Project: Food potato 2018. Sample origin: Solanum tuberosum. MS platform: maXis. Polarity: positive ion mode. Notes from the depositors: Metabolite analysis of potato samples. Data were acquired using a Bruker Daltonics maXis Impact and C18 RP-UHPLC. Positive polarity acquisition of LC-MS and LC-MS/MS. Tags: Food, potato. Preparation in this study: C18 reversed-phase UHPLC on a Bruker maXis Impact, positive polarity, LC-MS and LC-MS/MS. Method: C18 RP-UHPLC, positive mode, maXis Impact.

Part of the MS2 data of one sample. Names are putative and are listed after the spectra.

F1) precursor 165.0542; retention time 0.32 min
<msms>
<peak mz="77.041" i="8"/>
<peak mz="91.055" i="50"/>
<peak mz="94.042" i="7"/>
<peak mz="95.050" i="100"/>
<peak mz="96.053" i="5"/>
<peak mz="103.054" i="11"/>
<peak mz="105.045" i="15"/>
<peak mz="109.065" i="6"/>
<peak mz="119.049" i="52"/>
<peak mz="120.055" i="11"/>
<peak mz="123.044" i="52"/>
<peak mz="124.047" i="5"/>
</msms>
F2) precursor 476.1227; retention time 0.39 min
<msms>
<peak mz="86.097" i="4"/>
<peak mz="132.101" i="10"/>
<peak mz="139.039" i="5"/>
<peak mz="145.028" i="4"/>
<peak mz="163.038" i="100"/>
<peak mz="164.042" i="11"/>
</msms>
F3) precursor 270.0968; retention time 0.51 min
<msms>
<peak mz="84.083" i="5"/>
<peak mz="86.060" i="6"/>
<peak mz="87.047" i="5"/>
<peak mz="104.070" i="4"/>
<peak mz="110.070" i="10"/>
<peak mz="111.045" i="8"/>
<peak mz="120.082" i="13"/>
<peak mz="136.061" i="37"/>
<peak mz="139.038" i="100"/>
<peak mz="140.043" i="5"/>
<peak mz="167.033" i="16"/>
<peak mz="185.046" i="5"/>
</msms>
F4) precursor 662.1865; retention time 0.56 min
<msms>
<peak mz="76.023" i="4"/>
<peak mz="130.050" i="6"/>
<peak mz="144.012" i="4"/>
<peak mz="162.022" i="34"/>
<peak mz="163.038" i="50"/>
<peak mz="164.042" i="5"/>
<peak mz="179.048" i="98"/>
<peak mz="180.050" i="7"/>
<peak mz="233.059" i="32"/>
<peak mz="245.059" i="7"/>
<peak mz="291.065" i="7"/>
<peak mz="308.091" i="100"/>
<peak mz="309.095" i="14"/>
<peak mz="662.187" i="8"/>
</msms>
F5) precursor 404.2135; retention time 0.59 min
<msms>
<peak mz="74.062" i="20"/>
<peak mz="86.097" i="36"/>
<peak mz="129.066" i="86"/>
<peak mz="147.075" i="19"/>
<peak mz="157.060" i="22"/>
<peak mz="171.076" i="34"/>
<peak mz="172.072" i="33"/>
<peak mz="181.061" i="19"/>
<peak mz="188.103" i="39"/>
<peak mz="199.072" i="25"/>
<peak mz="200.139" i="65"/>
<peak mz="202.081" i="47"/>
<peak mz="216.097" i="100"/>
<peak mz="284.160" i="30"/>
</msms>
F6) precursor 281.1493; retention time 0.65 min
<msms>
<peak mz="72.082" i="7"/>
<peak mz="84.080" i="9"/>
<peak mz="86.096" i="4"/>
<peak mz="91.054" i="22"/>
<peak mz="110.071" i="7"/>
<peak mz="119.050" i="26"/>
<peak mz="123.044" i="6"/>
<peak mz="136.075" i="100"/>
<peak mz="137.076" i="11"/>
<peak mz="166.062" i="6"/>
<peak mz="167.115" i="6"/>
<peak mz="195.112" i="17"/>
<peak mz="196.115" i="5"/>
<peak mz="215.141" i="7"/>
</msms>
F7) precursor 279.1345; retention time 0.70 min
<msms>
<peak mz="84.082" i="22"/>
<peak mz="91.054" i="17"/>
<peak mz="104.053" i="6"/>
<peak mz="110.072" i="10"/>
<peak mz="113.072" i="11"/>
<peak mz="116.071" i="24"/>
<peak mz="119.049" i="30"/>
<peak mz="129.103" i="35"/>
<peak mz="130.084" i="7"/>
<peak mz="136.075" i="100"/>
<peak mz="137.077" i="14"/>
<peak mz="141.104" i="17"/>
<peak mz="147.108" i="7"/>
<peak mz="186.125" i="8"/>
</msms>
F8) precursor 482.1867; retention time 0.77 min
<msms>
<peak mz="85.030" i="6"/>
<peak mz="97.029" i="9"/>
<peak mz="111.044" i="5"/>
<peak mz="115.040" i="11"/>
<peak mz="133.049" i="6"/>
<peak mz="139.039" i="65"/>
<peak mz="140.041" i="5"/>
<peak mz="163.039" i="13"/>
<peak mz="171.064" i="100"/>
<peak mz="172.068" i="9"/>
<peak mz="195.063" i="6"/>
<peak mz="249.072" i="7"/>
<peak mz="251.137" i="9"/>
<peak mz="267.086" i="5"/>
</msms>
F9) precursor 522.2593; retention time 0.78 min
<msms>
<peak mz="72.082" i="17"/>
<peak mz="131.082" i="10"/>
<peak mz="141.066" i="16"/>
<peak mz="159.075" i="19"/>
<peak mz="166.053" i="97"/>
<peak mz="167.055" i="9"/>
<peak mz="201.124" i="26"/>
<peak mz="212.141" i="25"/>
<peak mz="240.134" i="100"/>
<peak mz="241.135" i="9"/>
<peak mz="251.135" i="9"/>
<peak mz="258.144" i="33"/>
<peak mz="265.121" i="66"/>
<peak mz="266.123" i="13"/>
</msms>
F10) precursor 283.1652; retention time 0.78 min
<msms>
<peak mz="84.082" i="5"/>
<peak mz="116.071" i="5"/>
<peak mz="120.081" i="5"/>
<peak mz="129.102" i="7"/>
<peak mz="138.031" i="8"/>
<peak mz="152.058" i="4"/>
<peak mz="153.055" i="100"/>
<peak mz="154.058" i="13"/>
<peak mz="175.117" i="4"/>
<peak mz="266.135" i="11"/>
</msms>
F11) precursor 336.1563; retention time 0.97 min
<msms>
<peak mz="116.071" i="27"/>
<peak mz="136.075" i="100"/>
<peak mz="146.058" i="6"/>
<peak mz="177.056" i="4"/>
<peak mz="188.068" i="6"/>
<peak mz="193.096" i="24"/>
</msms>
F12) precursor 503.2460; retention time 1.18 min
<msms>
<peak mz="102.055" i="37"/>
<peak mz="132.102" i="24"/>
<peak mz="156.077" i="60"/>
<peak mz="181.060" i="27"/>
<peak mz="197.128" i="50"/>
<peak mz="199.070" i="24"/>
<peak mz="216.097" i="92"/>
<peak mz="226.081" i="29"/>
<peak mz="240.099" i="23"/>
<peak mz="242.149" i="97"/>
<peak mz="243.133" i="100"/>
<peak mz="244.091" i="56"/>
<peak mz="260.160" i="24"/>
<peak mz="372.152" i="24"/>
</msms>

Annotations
F1 (165.0542): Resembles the [M+H-H2O]+ spectrum of Tropic acid (O=C(O)C(CO)c1ccccc1, m/z 149.0597); the precursor differs by +O. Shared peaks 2, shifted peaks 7. Ion formula C9H9O3+. Treat the relationship as a lead only.
Peak assignments: 123.044 C7H7O2+ (loss of C2H2O) | 119.049 C8H7O+ (loss of CH2O2) | 109.065 C7H9O+ (loss of C2O2) | 103.054 C8H7+ (loss of CH2O3) | 95.050 C6H7O+ (loss of C3H2O2) | 91.055 C7H7+ (loss of C2H2O3)
F2 (476.1227): The ion is C19H26NO11S+. Class: Carboxylic acids and derivatives.
Peak assignments: 163.038 C9H7O3+ | 145.028 C9H5O2+ | 139.039 C7H7O3+ | 132.101 C6H14NO2+ | 86.097 C5H12N+
F3 (270.0968): C12H16NO6+; most likely C12H15NO6 as [M+H]+. No structure assigned. Class: Carboxylic acids and derivatives.
Peak assignments: 167.033 C8H7O4+ (loss of C4H9NO2) | 139.038 C7H7O3+ (loss of C5H9NO3) | 136.061 C4H10NO4+ (loss of C8H6O2) | 104.070 C4H10NO2+ (loss of C8H6O4) | 86.060 C4H8NO+ (loss of C8H8O5)
F4 (662.1865): The ion is C26H36N3O15S+. Class: Carboxylic acids and derivatives. (p = 0.92).
Peak assignments: 662.187 C26H36N3O15S+ precursor | 163.038 C9H7O3+ | 162.022 C5H8NO3S+ | 144.012 C5H6NO2S+ | 130.050 C5H8NO3+
F5 (404.2135): C16H30N5O7+; most likely C16H29N5O7 as [M+H]+. No structure assigned. Class: Polypeptides.
Candidates for C16H29N5O7 [M+H]+, with the chance of each: CCC(C)C(NC(=O)C(CC(N)=O)NC(=O)C(N)C(C)O)C(=O)NCC(=O)O (in silico): 0.10 | CC(C)CC(NC(=O)C(CC(N)=O)NC(=O)C(N)C(C)O)C(=O)NCC(=O)O (in silico): 0.06 | other: 0.84
Peak assignments: 284.160 C13H22N3O4+ (loss of C3H8N2O3) | 216.097 C8H14N3O4+ (loss of C8H16N2O3) | 202.081 C7H12N3O4+ | 200.139 C9H18N3O2+ | 199.072 C8H11N2O4+ | 188.103 C7H14N3O3+ | 181.061 C8H9N2O3+ | 172.072 C6H10N3O3+ | 171.076 C7H11N2O3+ | 129.066 C5H9N2O2+ | 86.097 C5H12N+
F6 (281.1493): [M+H]+ of C14H20N2O4. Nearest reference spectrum Tyrosyl-Valine, CC(C)C(NC(=O)C(N)Cc1ccc(O)cc1)C(=O)O; the fit is partial, so an isomer is as likely.
Peak assignments: 136.075 C8H10NO+ (loss of C6H11NO3) | 119.050 C8H7O+ (loss of C6H14N2O3) | 91.054 C7H7+ (loss of C7H14N2O4) | 86.096 C5H12N+ (loss of C9H9NO4)
F7 (279.1345): [M+H]+ of C14H18N2O4: tyrosyl-proline, NC(Cc1ccc(O)cc1)C(=O)N1CCCC1C(=O)O, or an isomer much like it. Class: Carboxylic acids and derivatives. (p = 0.91).
Candidates for C14H18N2O4 [M+H]+, with the chance of each: tyrosyl-proline, NC(Cc1ccc(O)cc1)C(=O)N1CCCC1C(=O)O: 0.91 | other: 0.09
Peak assignments: 136.075 C8H10NO+ (loss of C6H9NO3) | 119.049 C8H7O+ (loss of C6H12N2O3) | 116.071 C5H10NO2+ (loss of C9H9NO2) | 113.072 C5H9N2O+ (loss of C9H10O3) | 91.054 C7H7+ (loss of C7H12N2O4) | 84.082 C5H10N+ (loss of C9H9NO4)
F8 (482.1867): C19H32NO13+; most likely C19H28O13 as [M+NH4]+. No structure assigned. Class: Organooxygen compounds. (p = 0.98).
Candidates for C19H28O13 [M+NH4]+, with the chance of each: COc1cc(OC2OC(COC3OCC(O)C(O)C3O)C(O)C(O)C2O)cc(OC)c1O (in silico): 0.15 | COc1cc(O)cc(OC)c1OC1OC(COC2OCC(O)C(O)C2O)C(O)C(O)C1O: 0.08 | other: 0.77
Peak assignments: 171.064 C8H11O4+ | 163.039 C9H7O3+ | 139.039 C7H7O3+ | 133.049 C5H9O4+ | 115.040 C5H7O3+ | 111.044 C6H7O2+ | 97.029 C5H5O2+
F9 (522.2593): C21H40N5O8S+; most likely C21H39N5O8S as [M+H]+. No structure assigned. (p = 0.93).
Peak assignments: 251.135 C8H19N4O5+ | 240.134 C11H18N3O3+ | 201.124 C9H17N2O3+ | 166.053 C5H12NO3S+ | 159.075 C6H11N2O3+ | 141.066 C6H9N2O2+ | 131.082 C5H11N2O2+
F10 (283.1652): C14H23N2O4+; most likely C14H22N2O4 as [M+H]+. No structure assigned. Class: Phenols.
Candidates for C14H22N2O4 [M+H]+, with the chance of each: COc1c(O)ccc(CCC(=O)NCCCCN)c1O (in silico): 0.14 | other: 0.86
Peak assignments: 153.055 C8H9O3+ (loss of C6H14N2O) | 116.071 C5H10NO2+ (loss of C9H13NO2) | 84.082 C5H10N+ (loss of C9H13NO4)
F11 (336.1563): C16H22N3O5+; most likely C16H21N3O5 as [M+H]+. No structure assigned. Class: Carboxylic acids and derivatives.
Candidates for C16H21N3O5 [M+H]+, with the chance of each: Gly-Tyr-Pro, NCC(=O)NC(Cc1ccc(O)cc1)C(=O)N1CCCC1C(=O)O: 0.43 | Tyr-Gly-Pro, NC(Cc1ccc(O)cc1)C(=O)NCC(=O)N1CCCC1C(=O)O: 0.05 | other: 0.52
Peak assignments: 193.096 C10H13N2O2+ (loss of C6H9NO3) | 136.075 C8H10NO+ | 116.071 C5H10NO2+
F12 (503.2460): C20H35N6O9+; most likely C20H34N6O9 as [M+H]+. No structure assigned. Class: Polypeptides.
Peak assignments: 372.152 C14H22N5O7+ (loss of C6H13NO2) | 260.160 C11H22N3O4+ | 243.133 C11H19N2O4+ | 242.149 C11H20N3O3+ | 216.097 C8H14N3O4+ | 199.070 C8H11N2O4+ | 197.128 C10H17N2O2+ | 181.060 C8H9N2O3+ | 156.077 C6H10N3O2+ | 132.102 C6H14NO2+ | 102.055 C4H8NO2+
